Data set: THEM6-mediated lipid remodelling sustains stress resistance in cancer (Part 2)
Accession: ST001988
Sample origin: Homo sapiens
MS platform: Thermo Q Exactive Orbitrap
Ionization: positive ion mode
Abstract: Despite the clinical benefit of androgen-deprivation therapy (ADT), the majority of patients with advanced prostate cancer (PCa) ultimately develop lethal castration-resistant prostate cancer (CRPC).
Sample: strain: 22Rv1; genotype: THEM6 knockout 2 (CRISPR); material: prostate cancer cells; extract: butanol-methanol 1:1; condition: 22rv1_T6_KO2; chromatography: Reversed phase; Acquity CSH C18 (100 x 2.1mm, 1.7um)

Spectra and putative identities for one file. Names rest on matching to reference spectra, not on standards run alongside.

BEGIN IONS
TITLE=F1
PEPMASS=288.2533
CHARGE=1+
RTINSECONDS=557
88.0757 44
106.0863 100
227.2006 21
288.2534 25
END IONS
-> Lauryl diethanolamide, CCCCCCCCCCCC(=O)N(CCO)CCO or a close isomer (C16H33NO3, [M+H]+). Class: Fatty Acyls. Confidence 0.99.
Peak formulas, by exact mass: 288.2534 = C16H34NO3+ (precursor) | 227.2006 = C14H27O2+ | 106.0863 = C4H12NO2+ | 88.0757 = C4H10NO+
Ranked candidates for C16H33NO3 [M+H]+: Lauryl diethanolamide, CCCCCCCCCCCC(=O)N(CCO)CCO (16%) | something else (84%)

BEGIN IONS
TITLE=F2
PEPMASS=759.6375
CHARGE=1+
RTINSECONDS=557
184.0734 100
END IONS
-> Fragments are those of a sphingomyelin. Mass fits SM 38:1;O2, C43H87N2O6P, as [M+H]+. Only the total of carbons and double bonds is known.
Peak formulas, by exact mass: 184.0734 = C5H15NO4P+

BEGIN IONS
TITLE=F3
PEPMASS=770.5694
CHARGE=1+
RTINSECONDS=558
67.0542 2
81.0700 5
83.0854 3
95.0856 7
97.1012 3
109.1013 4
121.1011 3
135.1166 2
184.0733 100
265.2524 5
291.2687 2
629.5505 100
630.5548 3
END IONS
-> The ion is C43H81NO8P+. Confidence 1.00.
Peak formulas, by exact mass: 629.5505 = C41H73O4+ | 265.2524 = C18H33O+ | 184.0733 = C5H15NO4P+ | 95.0856 = C7H11+ | 81.0700 = C6H9+

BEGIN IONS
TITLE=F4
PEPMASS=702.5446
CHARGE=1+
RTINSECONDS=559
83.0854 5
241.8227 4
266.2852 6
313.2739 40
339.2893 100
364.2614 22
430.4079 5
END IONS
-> The ion is C39H77NO7P+. Class: Glycerophospholipids. Confidence 1.00.
Peak formulas, by exact mass: 364.2614 = C18H39NO4P+ | 339.2893 = C21H39O3+ | 313.2739 = C19H37O3+ | 266.2852 = C18H36N+ | 83.0854 = C6H11+

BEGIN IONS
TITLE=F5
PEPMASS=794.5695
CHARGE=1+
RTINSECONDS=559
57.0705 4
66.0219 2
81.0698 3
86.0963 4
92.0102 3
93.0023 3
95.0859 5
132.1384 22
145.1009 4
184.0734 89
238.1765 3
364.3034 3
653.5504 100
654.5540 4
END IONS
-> The ion is C45H81NO8P+. Class: Glycerophospholipids. Confidence 0.98.
Peak formulas, by exact mass: 653.5504 = C43H73O4+ | 184.0734 = C5H15NO4P+ | 132.1384 = C7H18NO+ | 95.0859 = C7H11+

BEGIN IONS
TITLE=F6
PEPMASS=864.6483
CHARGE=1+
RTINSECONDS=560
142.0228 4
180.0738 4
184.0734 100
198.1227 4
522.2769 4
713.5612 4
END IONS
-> Level 3: PC 42:5 | C50H90NO8P | [M+H]+.
Peak formulas, by exact mass: 713.5612 = C45H78O4P+ | 184.0734 = C5H15NO4P+

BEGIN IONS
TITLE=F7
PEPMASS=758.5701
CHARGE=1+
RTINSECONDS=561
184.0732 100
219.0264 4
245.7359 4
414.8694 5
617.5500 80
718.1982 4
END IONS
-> The ion is C42H81NO8P+. Class: Glycerophospholipids. Confidence 0.96.
Peak formulas, by exact mass: 617.5500 = C40H73O4+ | 219.0264 = C4H12O8P+ | 184.0732 = C5H15NO4P+

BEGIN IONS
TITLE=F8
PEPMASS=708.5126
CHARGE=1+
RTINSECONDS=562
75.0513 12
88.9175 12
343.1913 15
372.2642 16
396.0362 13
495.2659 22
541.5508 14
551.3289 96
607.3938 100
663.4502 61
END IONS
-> Unassigned.

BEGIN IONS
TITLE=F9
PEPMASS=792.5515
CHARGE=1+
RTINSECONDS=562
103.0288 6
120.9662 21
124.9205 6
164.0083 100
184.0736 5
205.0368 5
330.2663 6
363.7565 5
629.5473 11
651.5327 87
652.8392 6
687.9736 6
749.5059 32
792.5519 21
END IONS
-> The ion is C43H80NNaO8P+. Class: Glycerophospholipids. Confidence 0.96.
Peak formulas, by exact mass: 792.5519 = C43H80NNaO8P+ (precursor) | 629.5473 = C39H74NaO4+ | 164.0083 = C2H8NNaO4P+

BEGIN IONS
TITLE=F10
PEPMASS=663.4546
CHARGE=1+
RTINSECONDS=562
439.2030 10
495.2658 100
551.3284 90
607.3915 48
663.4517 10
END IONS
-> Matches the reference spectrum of Tris(2,4-di-tert-butylphenyl)phosphate. Formula C42H63O4P, ion [M+H]+, structure CC(C)(C)c1ccc(OP(=O)(Oc2ccc(C(C)(C)C)cc2C(C)(C)C)Oc2ccc(C(C)(C)C)cc2C(C)(C)C)c(C(C)(C)C)c1. Possibly an in-source product of F8.
Peak formulas, by exact mass: 663.4517 = C42H64O4P+ (precursor) | 607.3915 = C38H56O4P+ | 551.3284 = C34H48O4P+ | 495.2658 = C30H40O4P+ | 439.2030 = C26H32O4P+

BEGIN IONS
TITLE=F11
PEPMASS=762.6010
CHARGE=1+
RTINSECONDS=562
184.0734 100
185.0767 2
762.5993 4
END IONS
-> Likely formula C42H84NO8P ([M+H]+, ion C42H85NO8P+). Confidence 1.00.
Peak formulas, by exact mass: 762.5993 = C42H85NO8P+ (precursor) | 184.0734 = C5H15NO4P+

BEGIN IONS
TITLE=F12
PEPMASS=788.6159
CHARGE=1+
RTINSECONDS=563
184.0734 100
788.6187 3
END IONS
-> Likely formula C44H86NO8P ([M+H]+, ion C44H87NO8P+). Class: Glycerophospholipids. Confidence 0.99.
Peak formulas, by exact mass: 788.6187 = C44H87NO8P+ (precursor) | 184.0734 = C5H15NO4P+

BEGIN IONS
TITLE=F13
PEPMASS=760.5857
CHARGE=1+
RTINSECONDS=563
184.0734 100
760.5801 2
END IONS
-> Likely formula C42H82NO8P ([M+H]+, ion C42H83NO8P+). Class: Glycerophospholipids. Confidence 0.94.
Peak formulas, by exact mass: 760.5801 = C42H83NO8P+ (precursor) | 184.0734 = C5H15NO4P+

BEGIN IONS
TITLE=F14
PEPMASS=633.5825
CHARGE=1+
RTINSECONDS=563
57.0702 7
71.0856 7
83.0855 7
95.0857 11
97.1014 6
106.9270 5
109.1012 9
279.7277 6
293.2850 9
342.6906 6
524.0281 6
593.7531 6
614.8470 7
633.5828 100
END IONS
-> The ion is C41H77O4+. Class: Glycerolipids. Confidence 1.00.
Peak formulas, by exact mass: 633.5828 = C41H77O4+ (precursor) | 293.2850 = C20H37O+ | 109.1012 = C8H13+ | 97.1014 = C7H13+ | 95.0857 = C7H11+ | 83.0855 = C6H11+ | 71.0856 = C5H11+ | 57.0702 = C4H9+

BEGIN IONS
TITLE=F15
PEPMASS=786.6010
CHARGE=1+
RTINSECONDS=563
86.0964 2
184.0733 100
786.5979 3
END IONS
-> The ion is C44H85NO8P+. Class: Glycerophospholipids. Confidence 1.00.
Peak formulas, by exact mass: 786.5979 = C44H85NO8P+ (precursor) | 184.0733 = C5H15NO4P+

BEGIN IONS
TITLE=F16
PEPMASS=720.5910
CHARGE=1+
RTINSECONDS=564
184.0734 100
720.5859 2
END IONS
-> Level 3: PC O-32:0 | C40H82NO7P | [M+H]+.
Peak formulas, by exact mass: 720.5859 = C40H83NO7P+ (precursor) | 184.0734 = C5H15NO4P+

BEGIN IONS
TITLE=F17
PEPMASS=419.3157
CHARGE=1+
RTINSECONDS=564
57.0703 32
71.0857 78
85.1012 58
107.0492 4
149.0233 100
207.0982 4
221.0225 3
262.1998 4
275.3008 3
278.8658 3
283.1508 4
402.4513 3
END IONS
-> Level 4: C26H43O4+.
Peak formulas, by exact mass: 149.0233 = C8H5O3+ | 85.1012 = C6H13+ | 71.0857 = C5H11+ | 57.0703 = C4H9+

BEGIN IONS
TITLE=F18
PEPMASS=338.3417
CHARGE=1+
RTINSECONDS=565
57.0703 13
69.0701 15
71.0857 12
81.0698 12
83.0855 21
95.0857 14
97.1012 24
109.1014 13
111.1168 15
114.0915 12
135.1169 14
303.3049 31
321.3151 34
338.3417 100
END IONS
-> Lipid FA 22:1 amide (C22H43NO, [M+H]+), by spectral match. Double-bond position and branching are not determined. Class: fatty acid amide.
Peak formulas, by exact mass: 338.3417 = C22H44NO+ (precursor) | 321.3151 = C22H41O+ | 303.3049 = C22H39+ | 135.1169 = C10H15+ | 114.0915 = C6H12NO+ | 111.1168 = C8H15+ | 109.1014 = C8H13+ | 97.1012 = C7H13+ | 95.0857 = C7H11+ | 83.0855 = C6H11+ | 81.0698 = C6H9+ | 71.0857 = C5H11+ | 69.0701 = C5H9+ | 57.0703 = C4H9+

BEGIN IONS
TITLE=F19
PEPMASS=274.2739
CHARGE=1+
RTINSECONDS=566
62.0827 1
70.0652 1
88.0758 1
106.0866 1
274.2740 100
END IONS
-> The ion is C16H36NO2+. Confidence 1.00.
Peak formulas, by exact mass: 274.2740 = C16H36NO2+ (precursor) | 106.0866 = C4H12NO2+ | 88.0758 = C4H10NO+ | 70.0652 = C4H8N+
Ranked candidates: Palmitic acid, CCCCCCCCCCCCCCCC(=O)O as [M+NH4]+ (30%) | Lauryldiethanolamine, CCCCCCCCCCCCN(CCO)CCO as [M+H]+ (23%) | Methyl pentadecanoate, CCCCCCCCCCCCCCC(=O)OC as [M+NH4]+ (3%) | something else (44%)

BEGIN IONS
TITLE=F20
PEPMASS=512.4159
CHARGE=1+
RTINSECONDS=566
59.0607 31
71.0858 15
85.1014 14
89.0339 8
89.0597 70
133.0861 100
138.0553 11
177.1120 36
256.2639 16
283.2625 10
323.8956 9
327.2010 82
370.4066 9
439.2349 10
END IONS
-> Likely formula C26H54O8 ([M+NH4]+, ion C26H58NO8+). Class: Organooxygen compounds. Confidence 0.92.
Peak formulas, by exact mass: 327.2010 = C14H31O8+ | 256.2639 = C16H34NO+ | 177.1120 = C8H17O4+ | 133.0861 = C6H13O3+ | 89.0597 = C4H9O2+ | 85.1014 = C6H13+ | 71.0858 = C5H11+
Ranked candidates for C26H54O8 [M+NH4]+: Dodecylheptaglycol, CCCCCCCCCCCCOCCOCCOCCOCCOCCOCCOCCO (30%) | CCCCCCCCCCC(C)OCCOCCOCCOCCOCCOCCOCCO (in silico) (5%) | something else (65%)

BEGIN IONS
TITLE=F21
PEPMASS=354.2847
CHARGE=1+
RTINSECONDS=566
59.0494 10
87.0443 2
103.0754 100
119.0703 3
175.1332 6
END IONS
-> Likely formula C17H36O6 ([M+NH4]+, ion C17H40NO6+). Confidence 0.93.
Peak formulas, by exact mass: 175.1332 = C9H19O3+ | 103.0754 = C5H11O2+ | 59.0494 = C3H7O+
Ranked candidates for C17H36O6 [M+NH4]+: CCCCOCCOCCOCOCCOCCOCCCC (42%) | something else (58%)

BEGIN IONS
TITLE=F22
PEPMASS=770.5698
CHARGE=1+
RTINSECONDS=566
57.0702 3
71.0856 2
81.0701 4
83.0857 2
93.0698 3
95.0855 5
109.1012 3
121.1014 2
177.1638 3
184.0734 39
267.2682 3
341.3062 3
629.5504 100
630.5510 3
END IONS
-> The ion is C43H81NO8P+. Class: Glycerophospholipids. Confidence 1.00.
Peak formulas, by exact mass: 629.5504 = C41H73O4+ | 184.0734 = C5H15NO4P+ | 95.0855 = C7H11+

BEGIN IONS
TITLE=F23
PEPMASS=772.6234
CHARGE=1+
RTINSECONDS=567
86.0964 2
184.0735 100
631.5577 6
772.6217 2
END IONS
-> [M+H]+ of PC O-36:2, C44H86NO7P. Confidence 0.99.
Peak formulas, by exact mass: 772.6217 = C44H87NO7P+ (precursor) | 184.0735 = C5H15NO4P+

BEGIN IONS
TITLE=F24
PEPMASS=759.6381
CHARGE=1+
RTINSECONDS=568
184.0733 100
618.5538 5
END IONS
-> [M+H]+ of SM 38:1;O2, C43H87N2O6P. Confidence 1.00.
Peak formulas, by exact mass: 184.0733 = C5H15NO4P+

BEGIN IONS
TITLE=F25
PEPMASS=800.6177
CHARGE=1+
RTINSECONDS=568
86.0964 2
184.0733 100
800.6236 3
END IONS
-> The ion is C45H87NO8P+. Class: Glycerophospholipids. Confidence 0.95.
Peak formulas, by exact mass: 800.6236 = C45H87NO8P+ (precursor) | 184.0733 = C5H15NO4P+

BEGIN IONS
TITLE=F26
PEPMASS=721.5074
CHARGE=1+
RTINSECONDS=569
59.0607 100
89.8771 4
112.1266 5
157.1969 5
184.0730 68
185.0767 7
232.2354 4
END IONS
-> No annotation.

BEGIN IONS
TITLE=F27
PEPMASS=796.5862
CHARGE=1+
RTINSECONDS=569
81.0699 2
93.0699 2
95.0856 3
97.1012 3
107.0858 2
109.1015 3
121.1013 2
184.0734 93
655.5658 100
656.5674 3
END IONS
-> The ion is C45H83NO8P+. Class: Glycerophospholipids. Confidence 0.99.
Peak formulas, by exact mass: 655.5658 = C43H75O4+ | 184.0734 = C5H15NO4P+

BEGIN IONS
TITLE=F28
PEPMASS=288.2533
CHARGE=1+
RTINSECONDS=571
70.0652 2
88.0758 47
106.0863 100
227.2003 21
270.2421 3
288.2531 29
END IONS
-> Neutral formula C16H33NO3 ([M+H]+); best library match Lauryl diethanolamide, SMILES CCCCCCCCCCCC(=O)N(CCO)CCO. Chain isomers are possible.
Peak formulas, by exact mass: 288.2531 = C16H34NO3+ (precursor) | 270.2421 = C16H32NO2+ | 227.2003 = C14H27O2+ | 106.0863 = C4H12NO2+ | 88.0758 = C4H10NO+ | 70.0652 = C4H8N+

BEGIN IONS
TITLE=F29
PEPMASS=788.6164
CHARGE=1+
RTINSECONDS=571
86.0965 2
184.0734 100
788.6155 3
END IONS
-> Likely formula C44H86NO8P ([M+H]+, ion C44H87NO8P+). Class: Glycerophospholipids. Confidence 0.95.
Peak formulas, by exact mass: 788.6155 = C44H87NO8P+ (precursor) | 184.0734 = C5H15NO4P+

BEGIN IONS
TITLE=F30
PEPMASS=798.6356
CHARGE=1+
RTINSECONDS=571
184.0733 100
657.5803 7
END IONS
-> Lipid: PC O-38:3 (C46H88NO7P, [M+H]+).
Peak formulas, by exact mass: 657.5803 = C43H77O4+ | 184.0733 = C5H15NO4P+
